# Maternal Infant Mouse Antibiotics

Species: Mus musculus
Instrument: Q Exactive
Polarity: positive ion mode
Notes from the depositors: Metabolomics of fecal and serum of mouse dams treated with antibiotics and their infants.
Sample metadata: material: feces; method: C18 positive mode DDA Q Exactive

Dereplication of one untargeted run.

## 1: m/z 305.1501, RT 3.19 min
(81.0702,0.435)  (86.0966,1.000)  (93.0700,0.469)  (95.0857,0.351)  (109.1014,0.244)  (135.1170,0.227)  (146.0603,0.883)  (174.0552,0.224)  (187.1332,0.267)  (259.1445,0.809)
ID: Ion C16H21N2O4+, likely [M+H]+ of C16H20N2O4; structure open. Class: Carboxylic acids and derivatives.
Peak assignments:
259.1445 C15H19N2O2+
174.0552 C10H8NO2+
146.0603 C9H8NO+
135.1170 C10H15+
109.1014 C8H13+
95.0857 C7H11+
93.0700 C7H9+
86.0966 C5H12N+
81.0702 C6H9+
Possible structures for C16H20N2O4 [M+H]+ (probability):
CCC(C)C(NC(=O)CC1C(=O)Nc2ccccc21)C(=O)O (in silico) 0.12
not listed 0.88

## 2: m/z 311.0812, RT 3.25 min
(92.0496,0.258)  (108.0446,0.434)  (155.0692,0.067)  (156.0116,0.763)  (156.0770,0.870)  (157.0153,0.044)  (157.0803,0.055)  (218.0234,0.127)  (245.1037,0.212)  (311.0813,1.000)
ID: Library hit: Sulfadimethoxine; C12H14N4O4S; [M+H]+; COc1nc(NS(=O)(=O)c2ccc(N)cc2)cc(OC)n1. Ambiguous: Sulfadoxine (COc1ncnc(NS(=O)(=O)c2ccc(N)cc2)c1OC) fits too. Compound class: Benzenoids > Benzene and substituted derivatives.
Peak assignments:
311.0813 C12H15N4O4S+ precursor
245.1037 C12H13N4O2+
218.0234 C6H8N3O4S+
156.0770 C6H10N3O2+
156.0116 C6H6NO2S+
108.0446 C6H6NO+
92.0496 C6H6N+

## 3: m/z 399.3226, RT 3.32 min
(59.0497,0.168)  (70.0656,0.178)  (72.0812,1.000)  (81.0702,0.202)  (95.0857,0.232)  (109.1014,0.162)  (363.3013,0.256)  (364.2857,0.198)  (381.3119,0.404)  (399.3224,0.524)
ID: The ion is C22H43N2O4+.
Peak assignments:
399.3224 C22H43N2O4+ precursor
381.3119 C22H41N2O3+
364.2857 C22H38NO3+
363.3013 C22H39N2O2+
109.1014 C8H13+
95.0857 C7H11+
81.0702 C6H9+
72.0812 C4H10N+
70.0656 C4H8N+
59.0497 C3H7O+

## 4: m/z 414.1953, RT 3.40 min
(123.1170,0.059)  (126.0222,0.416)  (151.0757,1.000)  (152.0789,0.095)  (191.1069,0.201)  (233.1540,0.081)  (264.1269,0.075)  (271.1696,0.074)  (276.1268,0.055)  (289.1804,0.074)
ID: Ion C20H32NO6S+, likely [M+H]+ of C20H31NO6S; structure open. Class: Benzopyrans.
Peak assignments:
289.1804 C18H25O3+
276.1268 C12H22NO4S+
271.1696 C18H23O2+
264.1269 C11H22NO4S+
233.1540 C15H21O2+
191.1069 C12H15O2+
151.0757 C9H11O2+
126.0222 C2H8NO3S+
123.1170 C9H15+
Possible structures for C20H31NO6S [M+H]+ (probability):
Cc1c(O)cc2c(c1C)OC(C)(CCCC(C)C(=O)NCCS(=O)(=O)O)CC2 (in silico) 0.21
not listed 0.79

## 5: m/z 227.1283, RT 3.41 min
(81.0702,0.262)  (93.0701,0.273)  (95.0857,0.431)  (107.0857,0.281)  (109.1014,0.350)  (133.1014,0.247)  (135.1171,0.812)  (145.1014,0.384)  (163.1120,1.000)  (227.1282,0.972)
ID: Ion C12H19O4+, likely [M+H]+ of C12H18O4; structure open.
Peak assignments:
227.1282 C12H19O4+ precursor
163.1120 C11H15O+
145.1014 C11H13+
135.1171 C10H15+
133.1014 C10H13+
109.1014 C8H13+
107.0857 C8H11+
95.0857 C7H11+
93.0701 C7H9+
81.0702 C6H9+

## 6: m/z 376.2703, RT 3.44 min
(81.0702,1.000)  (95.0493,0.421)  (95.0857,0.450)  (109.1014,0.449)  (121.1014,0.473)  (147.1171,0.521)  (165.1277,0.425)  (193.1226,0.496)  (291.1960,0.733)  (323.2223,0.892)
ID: The ion is C19H38NO6+.
Peak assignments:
323.2223 C19H31O4+
291.1960 C18H27O3+
193.1226 C12H17O2+
165.1277 C11H17O+
147.1171 C11H15+
109.1014 C8H13+
95.0857 C7H11+
95.0493 C6H7O+
81.0702 C6H9+

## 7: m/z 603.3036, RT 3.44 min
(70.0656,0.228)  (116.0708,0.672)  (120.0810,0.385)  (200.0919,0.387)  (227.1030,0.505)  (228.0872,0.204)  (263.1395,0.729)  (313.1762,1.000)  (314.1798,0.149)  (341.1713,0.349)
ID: Ion C30H43N4O9+, likely [M+H]+ of C30H42N4O9; structure open.
Peak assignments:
341.1713 C16H25N2O6+
313.1762 C15H25N2O5+
263.1395 C14H19N2O3+
228.0872 C10H14NO5+
227.1030 C10H15N2O4+
200.0919 C9H14NO4+
120.0810 C8H10N+
116.0708 C5H10NO2+
70.0656 C4H8N+

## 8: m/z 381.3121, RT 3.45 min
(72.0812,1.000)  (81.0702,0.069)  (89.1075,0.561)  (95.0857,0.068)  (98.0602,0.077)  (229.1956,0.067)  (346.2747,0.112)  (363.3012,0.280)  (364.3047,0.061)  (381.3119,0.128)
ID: Ion C22H41N2O3+, likely [M+H]+ of C22H40N2O3; structure open.
Peak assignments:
381.3119 C22H41N2O3+ precursor
363.3012 C22H39N2O2+
346.2747 C22H36NO2+
98.0602 C5H8NO+
95.0857 C7H11+
89.1075 C4H13N2+
81.0702 C6H9+
72.0812 C4H10N+
Possible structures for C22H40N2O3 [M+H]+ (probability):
CCCCCC(O)C=CC1CCC(=O)C1CCCCC(=O)NCCCCN (in silico) 0.11
not listed 0.89

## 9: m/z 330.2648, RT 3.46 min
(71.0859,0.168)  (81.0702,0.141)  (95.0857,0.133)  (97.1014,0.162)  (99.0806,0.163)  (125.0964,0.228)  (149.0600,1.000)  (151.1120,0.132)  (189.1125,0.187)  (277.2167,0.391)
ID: The ion is C18H36NO4+.
Peak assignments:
277.2167 C18H29O2+
189.1125 C9H17O4+
151.1120 C10H15O+
149.0600 C9H9O2+
125.0964 C8H13O+
99.0806 C6H11O+
97.1014 C7H13+
95.0857 C7H11+
81.0702 C6H9+
71.0859 C5H11+

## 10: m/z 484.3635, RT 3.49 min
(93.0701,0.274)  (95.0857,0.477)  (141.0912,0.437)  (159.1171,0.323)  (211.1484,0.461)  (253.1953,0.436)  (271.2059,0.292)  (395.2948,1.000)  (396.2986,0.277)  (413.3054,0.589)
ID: Ion C27H50NO6+, likely [M+NH4]+ of C27H46O6; structure open. Class: Steroids and steroid derivatives.
Peak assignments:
413.3054 C27H41O3+
395.2948 C27H39O2+
253.1953 C19H25+
211.1484 C16H19+
159.1171 C12H15+
141.0912 C8H13O2+
95.0857 C7H11+
93.0701 C7H9+
Possible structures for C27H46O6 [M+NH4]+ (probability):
CC(CCC(O)C(C)C1C(O)CC2C3C(O)CC4CC(O)CCC4(C)C3CCC21C)C(=O)O 0.06
CC(CCCC(C)C1CCC2C3C(O)CC4CC(O)C(O)CC4(C)C3CC(O)C12C)C(=O)O 0.04
CC(CCCC(C)C1C(O)CC2C3C(O)CC4CC(O)CCC4(C)C3CC(O)C21C)C(=O)O 0.03
not listed 0.87

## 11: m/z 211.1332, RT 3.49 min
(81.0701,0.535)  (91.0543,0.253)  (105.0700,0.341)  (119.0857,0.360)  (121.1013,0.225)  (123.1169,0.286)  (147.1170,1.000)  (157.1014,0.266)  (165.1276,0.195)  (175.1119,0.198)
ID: The ion is C12H19O3+.
Peak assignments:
175.1119 C12H15O+
165.1276 C11H17O+
157.1014 C12H13+
147.1170 C11H15+
123.1169 C9H15+
119.0857 C9H11+
105.0700 C8H9+
91.0543 C7H7+
81.0701 C6H9+

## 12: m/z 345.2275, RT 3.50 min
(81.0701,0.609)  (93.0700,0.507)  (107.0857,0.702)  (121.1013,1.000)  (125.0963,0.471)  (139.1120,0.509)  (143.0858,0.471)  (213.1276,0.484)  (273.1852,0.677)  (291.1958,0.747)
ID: Ion C18H33O6+, likely [M+H]+ of C18H32O6; structure open.
Peak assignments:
291.1958 C18H27O3+
273.1852 C18H25O2+
213.1276 C15H17O+
143.0858 C11H11+
139.1120 C9H15O+
125.0963 C8H13O+
107.0857 C8H11+
93.0700 C7H9+
81.0701 C6H9+
Possible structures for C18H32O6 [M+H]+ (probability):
delta14-9-PhytoF, CCC(O)C=CC(O)C1CC(O)C(CCCCCCCC(=O)O)O1 0.13
FA 18:2+4O, CCC(O)C1CC(O)C(C=CC(O)CCCCCCCC(=O)O)O1 0.08
delta10-13-PhytoF, CCC1OC(C(O)C=CC(O)CCCCCCCC(=O)O)CC1O 0.06
delta14-10-PhytoF, CCC(O)C=CC1OC(C(O)CCCCCCCC(=O)O)CC1O 0.04
not listed 0.69

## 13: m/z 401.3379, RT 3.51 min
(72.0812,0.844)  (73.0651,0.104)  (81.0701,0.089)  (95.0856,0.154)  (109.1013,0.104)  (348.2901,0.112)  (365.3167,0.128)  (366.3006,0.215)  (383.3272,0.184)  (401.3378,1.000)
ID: Ion C22H45N2O4+, likely [M+H]+ of C22H44N2O4; structure open.
Peak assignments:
401.3378 C22H45N2O4+ precursor
383.3272 C22H43N2O3+
366.3006 C22H40NO3+
365.3167 C22H41N2O2+
348.2901 C22H38NO2+
109.1013 C8H13+
95.0856 C7H11+
81.0701 C6H9+
73.0651 C4H9O+
72.0812 C4H10N+

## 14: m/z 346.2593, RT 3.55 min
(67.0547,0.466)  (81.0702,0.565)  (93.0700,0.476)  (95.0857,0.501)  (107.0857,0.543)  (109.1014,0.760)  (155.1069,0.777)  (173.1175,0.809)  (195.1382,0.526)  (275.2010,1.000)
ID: Ion C18H36NO5+, likely [M+NH4]+ of C18H32O5; structure open. Class: Fatty Acyls.
Peak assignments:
275.2010 C18H27O2+
173.1175 C9H17O3+
155.1069 C9H15O2+
109.1014 C8H13+
107.0857 C8H11+
95.0857 C7H11+
93.0700 C7H9+
81.0702 C6H9+
67.0547 C5H7+

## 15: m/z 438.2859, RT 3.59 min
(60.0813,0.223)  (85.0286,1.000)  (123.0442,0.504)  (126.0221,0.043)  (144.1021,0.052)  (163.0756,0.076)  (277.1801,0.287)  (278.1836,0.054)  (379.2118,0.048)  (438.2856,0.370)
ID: Level 3: CAR 17:4;O2 | C24H39NO6 | [M+H]+. The places of the oxygens and of any double bond are not determined.
Peak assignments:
438.2856 C24H40NO6+ precursor
379.2118 C21H31O6+
277.1801 C17H25O3+
163.0756 C10H11O2+
144.1021 C7H14NO2+
123.0442 C7H7O2+
85.0286 C4H5O2+
60.0813 C3H10N+

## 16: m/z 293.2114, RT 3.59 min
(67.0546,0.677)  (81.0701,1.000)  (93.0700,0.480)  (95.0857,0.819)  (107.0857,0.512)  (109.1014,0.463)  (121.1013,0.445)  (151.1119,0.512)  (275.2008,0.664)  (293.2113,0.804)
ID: The ion is C18H29O3+. Class: Fatty Acyls.
Peak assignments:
293.2113 C18H29O3+ precursor
275.2008 C18H27O2+
151.1119 C10H15O+
109.1014 C8H13+
107.0857 C8H11+
95.0857 C7H11+
93.0700 C7H9+
81.0701 C6H9+
67.0546 C5H7+

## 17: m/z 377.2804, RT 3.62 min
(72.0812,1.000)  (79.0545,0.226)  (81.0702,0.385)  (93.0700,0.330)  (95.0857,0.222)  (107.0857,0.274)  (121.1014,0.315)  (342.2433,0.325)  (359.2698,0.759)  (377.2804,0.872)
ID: Ion formula probably C22H37N2O3+.
Peak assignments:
377.2804 C22H37N2O3+ precursor
359.2698 C22H35N2O2+
342.2433 C22H32NO2+
107.0857 C8H11+
95.0857 C7H11+
93.0700 C7H9+
81.0702 C6H9+
79.0545 C6H7+
72.0812 C4H10N+

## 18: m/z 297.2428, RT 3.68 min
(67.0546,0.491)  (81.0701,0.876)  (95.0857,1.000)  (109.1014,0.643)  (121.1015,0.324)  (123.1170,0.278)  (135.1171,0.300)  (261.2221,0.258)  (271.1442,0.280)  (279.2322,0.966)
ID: The ion is C18H33O3+.
Peak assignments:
279.2322 C18H31O2+
261.2221 C18H29O+
135.1171 C10H15+
123.1170 C9H15+
109.1014 C8H13+
95.0857 C7H11+
81.0701 C6H9+
67.0546 C5H7+

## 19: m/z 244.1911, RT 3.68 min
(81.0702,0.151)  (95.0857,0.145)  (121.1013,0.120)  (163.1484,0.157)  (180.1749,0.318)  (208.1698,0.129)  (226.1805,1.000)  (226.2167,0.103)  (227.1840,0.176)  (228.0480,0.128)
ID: Ion C13H26NO3+, likely [M+H]+ of C13H25NO3; structure open. Class: Fatty Acyls.
Peak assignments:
226.1805 C13H24NO2+
208.1698 C13H22NO+
180.1749 C12H22N+
163.1484 C12H19+
95.0857 C7H11+
81.0702 C6H9+
Possible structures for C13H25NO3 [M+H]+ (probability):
13-amino-13-oxotridecanoic acid, NC(=O)CCCCCCCCCCCC(=O)O (in silico) 0.21
not listed 0.79

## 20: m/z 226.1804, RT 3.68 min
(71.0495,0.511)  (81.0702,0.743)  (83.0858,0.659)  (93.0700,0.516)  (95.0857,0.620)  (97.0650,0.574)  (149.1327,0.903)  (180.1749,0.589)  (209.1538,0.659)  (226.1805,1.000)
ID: The ion is C13H24NO2+.
Peak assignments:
226.1805 C13H24NO2+ precursor
209.1538 C13H21O2+
180.1749 C12H22N+
149.1327 C11H17+
97.0650 C6H9O+
95.0857 C7H11+
93.0700 C7H9+
83.0858 C6H11+
81.0702 C6H9+
71.0495 C4H7O+

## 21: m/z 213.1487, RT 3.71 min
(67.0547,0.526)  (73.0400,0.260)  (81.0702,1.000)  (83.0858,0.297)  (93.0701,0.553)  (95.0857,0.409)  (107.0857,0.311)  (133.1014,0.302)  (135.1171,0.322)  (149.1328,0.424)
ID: The ion is C12H21O3+.
Peak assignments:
149.1328 C11H17+
135.1171 C10H15+
133.1014 C10H13+
107.0857 C8H11+
95.0857 C7H11+
93.0701 C7H9+
83.0858 C6H11+
81.0702 C6H9+
67.0547 C5H7+

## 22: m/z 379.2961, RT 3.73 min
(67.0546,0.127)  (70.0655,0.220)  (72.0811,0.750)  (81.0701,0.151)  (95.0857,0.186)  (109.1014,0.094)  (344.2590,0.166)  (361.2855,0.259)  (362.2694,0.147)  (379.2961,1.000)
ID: Ion C22H39N2O3+, likely [M+H]+ of C22H38N2O3; structure open.
Peak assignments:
379.2961 C22H39N2O3+ precursor
362.2694 C22H36NO3+
361.2855 C22H37N2O2+
344.2590 C22H34NO2+
109.1014 C8H13+
95.0857 C7H11+
81.0701 C6H9+
72.0811 C4H10N+
70.0655 C4H8N+
67.0546 C5H7+

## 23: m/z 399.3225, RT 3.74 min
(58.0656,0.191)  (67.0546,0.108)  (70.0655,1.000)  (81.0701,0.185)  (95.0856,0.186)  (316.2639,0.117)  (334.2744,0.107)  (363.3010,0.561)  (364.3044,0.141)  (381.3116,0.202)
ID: Ion C22H43N2O4+, likely [M+H]+ of C22H42N2O4; structure open.
Peak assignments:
381.3116 C22H41N2O3+
363.3010 C22H39N2O2+
334.2744 C21H36NO2+
316.2639 C21H34NO+
95.0856 C7H11+
81.0701 C6H9+
70.0655 C4H8N+
67.0546 C5H7+
58.0656 C3H8N+

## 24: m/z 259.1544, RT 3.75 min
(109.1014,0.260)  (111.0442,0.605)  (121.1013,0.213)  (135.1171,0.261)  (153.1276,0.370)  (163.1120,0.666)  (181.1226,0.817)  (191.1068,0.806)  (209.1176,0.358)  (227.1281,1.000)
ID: Ion C13H23O5+, likely [M+H]+ of C13H22O5; structure open.
Peak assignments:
227.1281 C12H19O4+
209.1176 C12H17O3+
191.1068 C12H15O2+
181.1226 C11H17O2+
163.1120 C11H15O+
153.1276 C10H17O+
135.1171 C10H15+
111.0442 C6H7O2+
109.1014 C8H13+

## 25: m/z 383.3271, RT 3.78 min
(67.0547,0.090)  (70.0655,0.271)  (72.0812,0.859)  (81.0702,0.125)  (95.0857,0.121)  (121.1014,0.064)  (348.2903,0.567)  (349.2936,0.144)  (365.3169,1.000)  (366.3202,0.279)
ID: Ion C22H43N2O3+, likely [M+H]+ of C22H42N2O3; structure open.
Peak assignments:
365.3169 C22H41N2O2+
348.2903 C22H38NO2+
95.0857 C7H11+
81.0702 C6H9+
72.0812 C4H10N+
70.0655 C4H8N+
67.0547 C5H7+

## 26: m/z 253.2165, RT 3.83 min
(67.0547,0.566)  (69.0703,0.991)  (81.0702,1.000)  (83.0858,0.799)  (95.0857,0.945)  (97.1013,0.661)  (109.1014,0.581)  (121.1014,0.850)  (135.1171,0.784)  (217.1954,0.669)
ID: The ion is C16H29O2+. Class: Fatty Acyls.
Peak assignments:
217.1954 C16H25+
135.1171 C10H15+
109.1014 C8H13+
97.1013 C7H13+
95.0857 C7H11+
83.0858 C6H11+
81.0702 C6H9+
69.0703 C5H9+
67.0547 C5H7+

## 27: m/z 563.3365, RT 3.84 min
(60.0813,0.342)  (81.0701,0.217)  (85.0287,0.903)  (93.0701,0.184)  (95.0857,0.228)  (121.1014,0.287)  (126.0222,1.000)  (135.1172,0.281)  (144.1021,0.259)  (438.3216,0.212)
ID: Ion C27H51N2O8S+, likely [M+H]+ of C27H50N2O8S; structure open.
Peak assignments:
438.3216 C25H44NO5+
144.1021 C7H14NO2+
135.1172 C10H15+
126.0222 C2H8NO3S+
95.0857 C7H11+
93.0701 C7H9+
85.0287 C4H5O2+
81.0701 C6H9+
60.0813 C3H10N+
Possible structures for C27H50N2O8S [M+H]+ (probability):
C[N+](C)(C)CC(CC(=O)[O-])OC(=O)CCCCCCCC=CCCCCCCCC(=O)NCCS(=O)(=O)O (in silico) 0.19
not listed 0.81

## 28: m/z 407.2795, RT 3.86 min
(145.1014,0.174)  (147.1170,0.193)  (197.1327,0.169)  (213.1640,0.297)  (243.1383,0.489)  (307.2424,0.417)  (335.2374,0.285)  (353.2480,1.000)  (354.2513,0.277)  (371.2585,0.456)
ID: 3-alpha-7-beta-12-keto, C24H38O5, [M+H]+, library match (level 2). SMILES CC(CCC(=O)O)C1CCC2C3C(O)CC4CC(O)CCC4(C)C3CC(=O)C12C. Compound class: Lipids and lipid-like molecules > Steroids and steroid derivatives.
Peak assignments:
371.2585 C24H35O3+
353.2480 C24H33O2+
335.2374 C24H31O+
307.2424 C23H31+
213.1640 C16H21+
197.1327 C15H17+
147.1170 C11H15+
145.1014 C11H13+

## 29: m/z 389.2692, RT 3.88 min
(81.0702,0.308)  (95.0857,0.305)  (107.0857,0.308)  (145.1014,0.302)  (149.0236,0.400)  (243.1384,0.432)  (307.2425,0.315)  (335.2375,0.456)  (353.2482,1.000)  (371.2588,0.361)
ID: The ion is C24H37O4+. Class: Steroids and steroid derivatives.
Peak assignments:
371.2588 C24H35O3+
353.2482 C24H33O2+
335.2375 C24H31O+
307.2425 C23H31+
243.1384 C16H19O2+
149.0236 C8H5O3+
145.1014 C11H13+
107.0857 C8H11+
95.0857 C7H11+
81.0702 C6H9+

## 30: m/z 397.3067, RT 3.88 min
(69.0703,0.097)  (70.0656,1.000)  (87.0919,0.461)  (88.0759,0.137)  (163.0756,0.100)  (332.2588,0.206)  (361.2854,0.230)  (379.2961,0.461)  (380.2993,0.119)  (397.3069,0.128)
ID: Ion formula probably C22H41N2O4+.
Peak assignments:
397.3069 C22H41N2O4+ precursor
379.2961 C22H39N2O3+
361.2854 C22H37N2O2+
332.2588 C21H34NO2+
163.0756 C10H11O2+
88.0759 C4H10NO+
87.0919 C4H11N2+
70.0656 C4H8N+
69.0703 C5H9+

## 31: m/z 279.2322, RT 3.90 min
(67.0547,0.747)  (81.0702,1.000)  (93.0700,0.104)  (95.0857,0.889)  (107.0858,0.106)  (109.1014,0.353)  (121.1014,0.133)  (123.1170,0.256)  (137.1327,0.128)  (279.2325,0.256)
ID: The ion is C18H31O2+. Class: Fatty Acyls.
Peak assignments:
279.2325 C18H31O2+ precursor
137.1327 C10H17+
123.1170 C9H15+
109.1014 C8H13+
107.0858 C8H11+
95.0857 C7H11+
93.0700 C7H9+
81.0702 C6H9+
67.0547 C5H7+

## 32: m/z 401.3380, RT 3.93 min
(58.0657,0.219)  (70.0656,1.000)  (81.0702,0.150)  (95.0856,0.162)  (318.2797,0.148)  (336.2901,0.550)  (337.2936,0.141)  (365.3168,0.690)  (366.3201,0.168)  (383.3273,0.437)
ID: Ion C22H45N2O4+, likely [M+H]+ of C22H44N2O4; structure open.
Peak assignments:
383.3273 C22H43N2O3+
365.3168 C22H41N2O2+
336.2901 C21H38NO2+
318.2797 C21H36NO+
95.0856 C7H11+
81.0702 C6H9+
70.0656 C4H8N+
58.0657 C3H8N+

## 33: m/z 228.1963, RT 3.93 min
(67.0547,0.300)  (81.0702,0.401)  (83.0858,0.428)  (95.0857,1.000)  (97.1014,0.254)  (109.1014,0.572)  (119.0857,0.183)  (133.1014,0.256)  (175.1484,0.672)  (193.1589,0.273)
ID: The ion is C13H26NO2+. Class: Fatty Acyls.
Peak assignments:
193.1589 C13H21O+
175.1484 C13H19+
133.1014 C10H13+
119.0857 C9H11+
109.1014 C8H13+
97.1014 C7H13+
95.0857 C7H11+
83.0858 C6H11+
81.0702 C6H9+
67.0547 C5H7+

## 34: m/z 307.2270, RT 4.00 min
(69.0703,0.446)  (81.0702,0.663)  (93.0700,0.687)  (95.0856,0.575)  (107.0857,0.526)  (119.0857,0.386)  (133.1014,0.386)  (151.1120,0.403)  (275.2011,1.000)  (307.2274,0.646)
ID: The ion is C19H31O3+.
Peak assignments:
307.2274 C19H31O3+ precursor
275.2011 C18H27O2+
151.1120 C10H15O+
133.1014 C10H13+
119.0857 C9H11+
107.0857 C8H11+
95.0856 C7H11+
93.0700 C7H9+
81.0702 C6H9+
69.0703 C5H9+
Possible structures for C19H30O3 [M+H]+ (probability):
CCC=CCC1C(=O)C=CC1CCCCCCCC(=O)OC 0.10
not listed 0.90

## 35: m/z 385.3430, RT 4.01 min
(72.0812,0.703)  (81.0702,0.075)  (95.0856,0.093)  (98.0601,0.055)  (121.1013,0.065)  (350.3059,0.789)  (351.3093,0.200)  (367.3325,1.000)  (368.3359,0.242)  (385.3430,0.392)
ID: Ion C22H45N2O3+, likely [M+H]+ of C22H44N2O3; structure open.
Peak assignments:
385.3430 C22H45N2O3+ precursor
367.3325 C22H43N2O2+
350.3059 C22H40NO2+
98.0601 C5H8NO+
95.0856 C7H11+
81.0702 C6H9+
72.0812 C4H10N+

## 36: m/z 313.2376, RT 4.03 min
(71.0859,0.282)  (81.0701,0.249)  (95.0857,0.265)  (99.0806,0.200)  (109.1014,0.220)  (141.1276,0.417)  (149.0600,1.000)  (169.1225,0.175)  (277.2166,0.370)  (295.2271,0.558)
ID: Ion C18H33O4+, likely [M+H]+ of C18H32O4; structure open.
Peak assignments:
295.2271 C18H31O3+
277.2166 C18H29O2+
169.1225 C10H17O2+
149.0600 C9H9O2+
141.1276 C9H17O+
109.1014 C8H13+
99.0806 C6H11O+
95.0857 C7H11+
81.0701 C6H9+
71.0859 C5H11+

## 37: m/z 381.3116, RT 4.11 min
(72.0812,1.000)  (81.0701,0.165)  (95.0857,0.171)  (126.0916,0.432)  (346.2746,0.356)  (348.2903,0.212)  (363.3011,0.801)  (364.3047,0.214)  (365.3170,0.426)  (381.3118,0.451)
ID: The ion is C22H41N2O3+.
Peak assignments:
381.3118 C22H41N2O3+ precursor
363.3011 C22H39N2O2+
346.2746 C22H36NO2+
126.0916 C7H12NO+
95.0857 C7H11+
81.0701 C6H9+
72.0812 C4H10N+

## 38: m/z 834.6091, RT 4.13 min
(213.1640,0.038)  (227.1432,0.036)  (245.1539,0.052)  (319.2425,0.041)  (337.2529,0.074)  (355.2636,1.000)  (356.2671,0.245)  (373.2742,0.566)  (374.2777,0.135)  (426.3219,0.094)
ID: The ion is C48H84NO10+.
Peak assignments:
426.3219 C24H44NO5+
373.2742 C24H37O3+
355.2636 C24H35O2+
337.2529 C24H33O+
319.2425 C24H31+
245.1539 C16H21O2+
